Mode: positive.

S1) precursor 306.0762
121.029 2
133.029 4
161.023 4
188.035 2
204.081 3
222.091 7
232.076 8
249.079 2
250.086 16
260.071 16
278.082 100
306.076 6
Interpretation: Likely formula C18H11NO4 ([M+H]+, ion C18H12NO4+). It comes off at 3.0 min.
Fragment ions: 222.091 C15H12NO+ (loss of C3O3); 232.076 C16H10NO+ (loss of C2H2O3); 250.086 C16H12NO2+ (loss of C2O2); 260.071 C17H10NO2+ (loss of CH2O2); 278.082 C17H12NO3+ (loss of CO); 306.076 C18H12NO4+ precursor

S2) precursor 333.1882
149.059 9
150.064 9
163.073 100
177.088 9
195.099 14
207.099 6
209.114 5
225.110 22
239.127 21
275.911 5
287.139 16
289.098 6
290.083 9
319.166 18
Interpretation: Likely formula C12H24N6O5 ([M+H]+, ion C12H25N6O5+). It comes off at 3.1 min.
Fragment ions: 163.073 C6H7N6+ (loss of C6H18O5); 177.088 C7H9N6+ (loss of C5H16O5); 195.099 C6H15N2O5+ (loss of C6H10N4); 209.114 C7H17N2O5+ (loss of C5H8N4)
Possible structures for C12H24N6O5 [M+H]+ (probability): COCN(COC)c1nc(NCO)nc(N(COC)COC)n1: 47%; COCNc1nc(N(CO)COC)nc(N(COC)COC)n1: 30%; none of these: 23%

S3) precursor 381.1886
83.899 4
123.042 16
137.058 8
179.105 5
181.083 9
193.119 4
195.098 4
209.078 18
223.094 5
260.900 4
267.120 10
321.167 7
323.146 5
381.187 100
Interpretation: Likely formula C18H30O7 ([M+Na]+, ion C18H30NaO7+). It comes off at 3.1 min.
Fragment ions: 123.042 C5H8NaO2+; 137.058 C6H10NaO2+; 179.105 C9H16NaO2+; 181.083 C8H14NaO3+; 209.078 C9H14NaO4+ (loss of C9H16O3); 223.094 C10H16NaO4+ (loss of C8H14O3); 267.120 C12H20NaO5+ (loss of C6H10O2); 321.167 C16H26NaO5+ (loss of C2H4O2); 323.146 C15H24NaO6+ (loss of C3H6O); 381.187 C18H30NaO7+ precursor

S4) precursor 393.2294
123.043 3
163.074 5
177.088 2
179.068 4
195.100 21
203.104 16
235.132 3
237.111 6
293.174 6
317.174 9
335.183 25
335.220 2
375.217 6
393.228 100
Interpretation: No confident match or formula. It comes off at 3.3 min.

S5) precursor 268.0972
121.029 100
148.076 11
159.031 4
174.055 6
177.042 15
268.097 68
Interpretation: Likely formula C16H13NO3 ([M+H]+, ion C16H14NO3+). It comes off at 3.3 min.
Fragment ions: 121.029 C7H5O2+ (loss of C9H9NO); 148.076 C9H10NO+ (loss of C7H4O2); 174.055 C10H8NO2+ (loss of C6H6O); 177.042 C9H7NO3+•; 268.097 C16H14NO3+ precursor
Possible structures for C16H13NO3 [M+H]+ (probability): COc1cccc(-c2cc(=O)c3ccccc3o2)c1N: 45%; none of these: 55%

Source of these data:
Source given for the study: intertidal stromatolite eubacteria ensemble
Acquired on: Q Exactive
Preparation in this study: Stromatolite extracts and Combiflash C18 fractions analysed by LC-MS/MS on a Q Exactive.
Setting: intertidal pool
Project: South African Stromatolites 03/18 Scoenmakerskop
